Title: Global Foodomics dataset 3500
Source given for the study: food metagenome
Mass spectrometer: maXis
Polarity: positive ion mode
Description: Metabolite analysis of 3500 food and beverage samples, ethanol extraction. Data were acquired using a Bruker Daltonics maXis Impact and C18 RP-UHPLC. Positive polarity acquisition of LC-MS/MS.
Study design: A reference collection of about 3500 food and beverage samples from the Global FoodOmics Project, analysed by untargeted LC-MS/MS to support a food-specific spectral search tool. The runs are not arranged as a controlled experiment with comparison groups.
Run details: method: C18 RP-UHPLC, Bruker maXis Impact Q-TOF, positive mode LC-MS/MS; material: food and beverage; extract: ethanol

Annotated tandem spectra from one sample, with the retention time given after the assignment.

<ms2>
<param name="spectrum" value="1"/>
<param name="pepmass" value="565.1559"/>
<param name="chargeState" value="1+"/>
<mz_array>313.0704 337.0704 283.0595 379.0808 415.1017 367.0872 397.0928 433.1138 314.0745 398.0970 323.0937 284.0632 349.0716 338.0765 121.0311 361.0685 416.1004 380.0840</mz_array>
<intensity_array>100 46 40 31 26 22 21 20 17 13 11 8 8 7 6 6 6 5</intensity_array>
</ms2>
C26H29O14+; most likely C26H28O14 as [M+H]+. No structure assigned. Confidence 0.92. Elutes at 3.7 min.
Peak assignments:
433.1138: C21H21O10+
415.1017: C21H19O9+
397.0928: C21H17O8+
367.0872: C13H19O12+
337.0704: C19H13O6+
313.0704: C17H13O6+
283.0595: C16H11O5+
Candidates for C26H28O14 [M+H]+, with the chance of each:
O=c1cc(-c2ccc(O)cc2)oc2c(C3OC(CO)C(O)C(O)C3OC3OCC(O)C(O)C3O)c(O)cc(O)c12: 33%
Isovitexin 2''-O-arabinoside, O=c1cc(-c2ccc(O)cc2)oc2cc(O)c(C3OC(CO)C(O)C(O)C3OC3OCC(O)C(O)C3O)c(O)c12: 13%
none of these: 54%

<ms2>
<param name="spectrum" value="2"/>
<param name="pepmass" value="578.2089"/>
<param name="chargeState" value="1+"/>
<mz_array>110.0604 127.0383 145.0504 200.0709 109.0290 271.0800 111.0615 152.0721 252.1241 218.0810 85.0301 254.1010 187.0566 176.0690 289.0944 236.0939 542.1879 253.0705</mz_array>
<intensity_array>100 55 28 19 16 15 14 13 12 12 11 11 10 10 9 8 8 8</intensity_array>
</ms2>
The ion is C24H36NO15+. Confidence 0.96. Elutes at 3.2 min.
Peak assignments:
542.1879: C24H32NO13+ (loss of 2 H2O)
253.0705: C12H13O6+
218.0810: C12H12NO3+
200.0709: C12H10NO2+
145.0504: C6H9O4+
127.0383: C6H7O3+
110.0604: C6H8NO+
109.0290: C6H5O2+

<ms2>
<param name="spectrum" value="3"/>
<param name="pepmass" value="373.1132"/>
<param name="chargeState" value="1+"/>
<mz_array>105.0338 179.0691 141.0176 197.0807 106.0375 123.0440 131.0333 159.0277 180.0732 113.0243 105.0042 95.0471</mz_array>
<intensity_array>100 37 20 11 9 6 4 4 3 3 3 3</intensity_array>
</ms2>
C16H20O10, seen as [M+H]+. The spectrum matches 6-(3-benzoyloxy-2-hydroxypropoxy)-3,4,5-trihydroxyoxane-2-carboxylic acid, O=C(OCC(O)COC1OC(C(=O)O)C(O)C(O)C1O)c1ccccc1 (MSI level 2). Isomers are not excluded. Compound class: Organooxygen compounds. Elutes at 3.3 min.
Peak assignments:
197.0807: C10H13O4+
141.0176: C6H5O4+
123.0440: C7H7O2+
105.0338: C7H5O+

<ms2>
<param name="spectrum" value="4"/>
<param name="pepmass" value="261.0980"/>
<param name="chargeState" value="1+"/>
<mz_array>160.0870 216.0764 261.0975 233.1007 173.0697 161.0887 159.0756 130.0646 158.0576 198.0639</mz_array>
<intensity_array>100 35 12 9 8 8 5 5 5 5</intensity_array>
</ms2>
C12H13N4O3+; most likely C12H12N4O3 as [M+H]+. No structure assigned. Confidence 0.90. Elutes at 0.6 min.
Peak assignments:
261.0975: C12H13N4O3+ (precursor)
216.0764: C11H10N3O2+ (loss of CH3NO)
160.0870: C9H10N3+
130.0646: C9H8N+

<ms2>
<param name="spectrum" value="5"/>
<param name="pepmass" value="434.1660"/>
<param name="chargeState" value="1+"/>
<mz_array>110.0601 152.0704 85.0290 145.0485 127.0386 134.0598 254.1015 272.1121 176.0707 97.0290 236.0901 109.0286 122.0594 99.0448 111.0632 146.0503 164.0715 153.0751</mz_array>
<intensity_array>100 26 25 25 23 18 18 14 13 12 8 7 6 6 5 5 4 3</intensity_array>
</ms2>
C18H28NO11+; most likely C18H27NO11 as [M+H]+. No structure assigned. Confidence 0.99. Elutes at 0.4 min.
Peak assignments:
272.1121: C12H18NO6+
254.1015: C12H16NO5+
176.0707: C10H10NO2+
152.0704: C8H10NO2+
134.0598: C8H8NO+
127.0386: C6H7O3+
122.0594: C7H8NO+
110.0601: C6H8NO+
109.0286: C6H5O2+
99.0448: C5H7O2+
97.0290: C5H5O2+
85.0290: C4H5O2+

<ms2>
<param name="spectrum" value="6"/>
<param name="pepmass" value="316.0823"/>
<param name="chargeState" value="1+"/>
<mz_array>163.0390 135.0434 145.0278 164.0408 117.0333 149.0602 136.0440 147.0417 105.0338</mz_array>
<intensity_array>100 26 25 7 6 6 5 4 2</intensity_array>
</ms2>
The ion is C16H14NO6+. Likely class: Cinnamic acids and derivatives. Confidence 1.00. Elutes at 4.2 min.
Peak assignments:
163.0390: C9H7O3+
149.0602: C9H9O2+
145.0278: C9H5O2+
135.0434: C8H7O2+
117.0333: C8H5O+

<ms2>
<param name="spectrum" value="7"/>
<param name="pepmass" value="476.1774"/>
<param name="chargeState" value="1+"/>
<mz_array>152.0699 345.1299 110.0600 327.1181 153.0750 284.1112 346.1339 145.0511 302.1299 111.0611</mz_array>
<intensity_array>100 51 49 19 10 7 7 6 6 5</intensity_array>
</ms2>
The ion is C20H30NO12+. Confidence 0.96. Elutes at 1.2 min.
Peak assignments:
152.0699: C8H10NO2+
110.0600: C6H8NO+
Candidates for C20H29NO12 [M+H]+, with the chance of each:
CC(=O)Nc1ccc(OC2OC(CO)C(OC3OC(CO)C(O)C(O)C3O)C(O)C2O)cc1: 22%
CC(=O)Nc1ccc(OC2OC(COC3OC(CO)C(O)C(O)C3O)C(O)C(O)C2O)cc1 (in silico): 7%
none of these: 71%

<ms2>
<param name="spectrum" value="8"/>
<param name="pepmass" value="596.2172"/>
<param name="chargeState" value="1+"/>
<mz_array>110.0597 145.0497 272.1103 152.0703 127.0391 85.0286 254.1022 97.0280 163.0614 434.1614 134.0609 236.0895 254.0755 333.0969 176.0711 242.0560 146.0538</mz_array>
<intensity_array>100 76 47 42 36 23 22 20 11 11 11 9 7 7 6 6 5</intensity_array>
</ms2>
C24H38NO16+; most likely C24H37NO16 as [M+H]+. No structure assigned. Confidence 0.98. Elutes at 0.4 min.
Peak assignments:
254.1022: C12H16NO5+
176.0711: C10H10NO2+
152.0703: C8H10NO2+
145.0497: C6H9O4+
134.0609: C8H8NO+
127.0391: C6H7O3+
110.0597: C6H8NO+
97.0280: C5H5O2+
85.0286: C4H5O2+
